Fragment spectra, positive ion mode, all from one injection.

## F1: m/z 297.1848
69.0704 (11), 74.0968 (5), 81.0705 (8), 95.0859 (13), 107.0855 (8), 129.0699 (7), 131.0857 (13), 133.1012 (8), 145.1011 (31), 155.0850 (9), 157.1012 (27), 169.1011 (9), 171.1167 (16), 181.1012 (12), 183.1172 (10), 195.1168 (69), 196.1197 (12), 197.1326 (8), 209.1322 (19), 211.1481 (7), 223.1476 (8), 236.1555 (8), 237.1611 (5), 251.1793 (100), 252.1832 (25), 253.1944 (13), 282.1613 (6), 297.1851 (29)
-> Ion formula C20H25O2+; adduct and structure open. Estimated probability 1.00. Eluted at 7.7 min.
Assigned peaks: 69.0704 C5H9+ | 81.0705 C6H9+ | 95.0859 C7H11+ | 107.0855 C8H11+ loss of C12H14O2 | 129.0699 C10H9+ loss of C10H16O2 | 131.0857 C10H11+ loss of C10H14O2 | 145.1011 C11H13+ loss of C9H12O2 | 155.0850 C12H11+ loss of C8H14O2 | 157.1012 C12H13+ loss of C8H12O2 | 169.1011 C13H13+ loss of C7H12O2 | 171.1167 C13H15+ loss of C7H10O2 | 181.1012 C14H13+ loss of C6H12O2 | 183.1172 C14H15+ loss of C6H10O2 | 195.1168 C15H15+ loss of C5H10O2 | 197.1326 C15H17+ loss of C5H8O2 | 209.1322 C16H17+ loss of C4H8O2 | 211.1481 C16H19+ loss of C4H6O2 | 223.1476 C17H19+ loss of C3H6O2 | 251.1793 C19H23+ loss of CH2O2 | 297.1851 precursor

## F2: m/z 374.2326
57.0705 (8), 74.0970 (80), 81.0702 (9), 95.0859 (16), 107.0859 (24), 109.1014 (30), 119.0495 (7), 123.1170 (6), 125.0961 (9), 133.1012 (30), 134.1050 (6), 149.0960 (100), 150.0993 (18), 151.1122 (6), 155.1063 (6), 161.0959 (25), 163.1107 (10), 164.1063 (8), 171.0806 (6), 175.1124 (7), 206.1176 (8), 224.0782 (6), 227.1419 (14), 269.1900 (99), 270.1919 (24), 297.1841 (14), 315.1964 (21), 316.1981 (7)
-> Ion formula C22H32NO4+; adduct and structure open. Estimated probability 0.99. Eluted at 7.8 min.
Assigned peaks: 57.0705 C4H9+ | 74.0970 C4H12N+ | 81.0702 C6H9+ | 95.0859 C7H11+ | 107.0859 C8H11+ | 109.1014 C8H13+ | 119.0495 C8H7O+ | 123.1170 C9H15+ | 125.0961 C8H13O+ | 149.0960 C10H13O+ | 151.1122 C10H15O+ | 155.1063 C9H15O2+ | 161.0959 C11H13O+ | 164.1063 C10H14NO+ | 171.0806 C12H11O+ | 175.1124 C12H15O+ loss of C10H17NO3 | 206.1176 C12H16NO2+ loss of C10H16O2 | 269.1900 C19H25O+ loss of C3H7NO3 | 315.1964 C20H27O3+ loss of C2H5NO

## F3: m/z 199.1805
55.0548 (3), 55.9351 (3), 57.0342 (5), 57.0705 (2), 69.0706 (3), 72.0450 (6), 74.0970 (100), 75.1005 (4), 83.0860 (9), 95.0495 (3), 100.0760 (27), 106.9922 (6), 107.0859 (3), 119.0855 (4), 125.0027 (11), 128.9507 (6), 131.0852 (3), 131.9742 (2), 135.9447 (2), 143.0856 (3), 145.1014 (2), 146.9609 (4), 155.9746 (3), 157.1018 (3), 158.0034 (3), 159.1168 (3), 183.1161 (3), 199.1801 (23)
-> Likely formula C11H22N2O ([M+H]+, ion C11H23N2O+). Class: Organic carbonic acids and derivatives. Estimated probability 0.96. Eluted at 7.8 min.
Structure candidates for C11H22N2O [M+H]+, most likely first: 0.45 3-cyclohexyl-1,1-diethylurea, CCN(CC)C(=O)NC1CCCCC1 | 0.55 something else
Assigned peaks: 57.0342 C3H5O+ loss of C8H18N2 | 72.0450 C3H6NO+ loss of C8H17N | 74.0970 C4H12N+ loss of C7H11NO | 83.0860 C6H11+ loss of C5H12N2O | 100.0760 C5H10NO+ loss of C6H13N | 199.1801 precursor

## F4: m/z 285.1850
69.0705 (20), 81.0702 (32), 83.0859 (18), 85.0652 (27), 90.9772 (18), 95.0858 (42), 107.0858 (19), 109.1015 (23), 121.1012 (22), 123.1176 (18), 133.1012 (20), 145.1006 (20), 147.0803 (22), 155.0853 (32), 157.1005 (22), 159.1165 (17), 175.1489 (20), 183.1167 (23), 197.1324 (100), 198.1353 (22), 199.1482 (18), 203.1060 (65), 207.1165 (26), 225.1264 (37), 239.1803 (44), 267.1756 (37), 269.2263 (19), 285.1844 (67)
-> Ion formula C19H25O2+; adduct and structure open. Estimated probability 1.00. Eluted at 7.8 min.
Assigned peaks: 69.0705 C5H9+ | 81.0702 C6H9+ | 83.0859 C6H11+ | 85.0652 C5H9O+ | 95.0858 C7H11+ loss of C12H14O2 | 107.0858 C8H11+ loss of C11H14O2 | 109.1015 C8H13+ loss of C11H12O2 | 123.1176 C9H15+ loss of C10H10O2 | 145.1006 C11H13+ loss of C8H12O2 | 147.0803 C10H11O+ loss of C9H14O | 155.0853 C12H11+ loss of C7H14O2 | 157.1005 C12H13+ loss of C7H12O2 | 159.1165 C12H15+ loss of C7H10O2 | 175.1489 C13H19+ loss of C6H6O2 | 183.1167 C14H15+ loss of C5H10O2 | 197.1324 C15H17+ loss of C4H8O2 | 199.1482 C15H19+ loss of C4H6O2 | 203.1060 C13H15O2+ loss of C6H10 | 207.1165 C16H15+ loss of C3H10O2 | 239.1803 C18H23+ loss of CH2O2 | 267.1756 C19H23O+ loss of H2O | 285.1844 precursor

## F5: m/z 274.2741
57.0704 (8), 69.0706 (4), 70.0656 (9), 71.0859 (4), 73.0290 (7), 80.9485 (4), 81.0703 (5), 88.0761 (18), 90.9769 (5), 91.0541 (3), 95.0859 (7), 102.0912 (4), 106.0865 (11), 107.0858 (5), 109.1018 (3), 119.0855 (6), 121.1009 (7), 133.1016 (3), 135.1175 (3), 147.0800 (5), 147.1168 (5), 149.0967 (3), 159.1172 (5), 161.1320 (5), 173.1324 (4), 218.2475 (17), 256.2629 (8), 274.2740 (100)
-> Ion formula C16H36NO2+; adduct and structure open. Estimated probability 1.00. Eluted at 7.8 min.
Assigned peaks: 57.0704 C4H9+ | 69.0706 C5H9+ | 71.0859 C5H11+ | 73.0290 C3H5O2+ | 81.0703 C6H9+ loss of C10H27NO2 | 95.0859 C7H11+ loss of C9H25NO2 | 107.0858 C8H11+ loss of C8H25NO2 | 109.1018 C8H13+ loss of C8H23NO2 | 135.1175 C10H15+ loss of C6H21NO2 | 256.2629 C16H34NO+ loss of H2O | 274.2740 precursor

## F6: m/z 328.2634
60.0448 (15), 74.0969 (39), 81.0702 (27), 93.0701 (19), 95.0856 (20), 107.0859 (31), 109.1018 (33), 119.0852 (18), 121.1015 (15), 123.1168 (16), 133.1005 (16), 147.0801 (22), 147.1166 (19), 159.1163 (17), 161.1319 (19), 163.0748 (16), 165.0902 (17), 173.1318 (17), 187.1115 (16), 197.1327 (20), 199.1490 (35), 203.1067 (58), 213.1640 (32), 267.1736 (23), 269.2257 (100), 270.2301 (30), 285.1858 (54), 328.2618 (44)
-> Ion formula C22H34NO+; adduct and structure open. Another ion of the same compound would help confirm this. Estimated probability 0.96. Eluted at 7.9 min.
Assigned peaks: 60.0448 C2H6NO+ | 74.0969 C4H12N+ | 81.0702 C6H9+ | 93.0701 C7H9+ | 95.0856 C7H11+ | 107.0859 C8H11+ | 109.1018 C8H13+ | 119.0852 C9H11+ | 123.1168 C9H15+ | 147.0801 C10H11O+ loss of C12H23N | 147.1166 C11H15+ loss of C11H19NO | 159.1163 C12H15+ loss of C10H19NO | 161.1319 C12H17+ loss of C10H17NO | 173.1318 C13H17+ loss of C9H17NO | 187.1115 C13H15O+ loss of C9H19N | 197.1327 C15H17+ loss of C7H17NO | 199.1490 C15H19+ loss of C7H15NO | 213.1640 C16H21+ loss of C6H13NO | 269.2257 C20H29+ loss of C2H5NO | 328.2618 precursor

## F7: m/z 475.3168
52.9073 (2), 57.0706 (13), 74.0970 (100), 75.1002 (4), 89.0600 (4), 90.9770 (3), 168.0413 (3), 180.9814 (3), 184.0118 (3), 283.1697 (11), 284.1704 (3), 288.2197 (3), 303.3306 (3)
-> Not annotated. Eluted at 7.9 min.

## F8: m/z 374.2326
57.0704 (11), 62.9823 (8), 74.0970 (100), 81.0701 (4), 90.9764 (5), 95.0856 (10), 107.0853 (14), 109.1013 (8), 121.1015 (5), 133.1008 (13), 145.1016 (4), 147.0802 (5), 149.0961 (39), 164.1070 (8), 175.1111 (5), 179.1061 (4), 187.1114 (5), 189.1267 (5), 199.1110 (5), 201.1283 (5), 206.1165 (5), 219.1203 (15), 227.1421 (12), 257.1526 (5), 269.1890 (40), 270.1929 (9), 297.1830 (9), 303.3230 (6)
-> Ion formula C22H32NO4+; adduct and structure open. Estimated probability 0.97. Eluted at 7.9 min.
Assigned peaks: 57.0704 C4H9+ | 95.0856 C7H11+ | 107.0853 C8H11+ | 109.1013 C8H13+ | 145.1016 C11H13+ | 147.0802 C10H11O+ | 149.0961 C10H13O+ | 164.1070 C10H14NO+ | 175.1111 C12H15O+ loss of C10H17NO3 | 179.1061 C11H15O2+ loss of C11H17NO2 | 187.1114 C13H15O+ loss of C9H17NO3 | 189.1267 C13H17O+ loss of C9H15NO3 | 199.1110 C14H15O+ loss of C8H17NO3 | 201.1283 C14H17O+ loss of C8H15NO3

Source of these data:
Source given for the study: environmental samples
Acquired on: Q Exactive HF
Preparation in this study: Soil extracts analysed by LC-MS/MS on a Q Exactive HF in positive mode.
Method: positive mode LC-MS/MS, Q Exactive HF
Setting: forest
Material: forest soil
Title: Tuebingen Forest Soil Meta-Metabolome
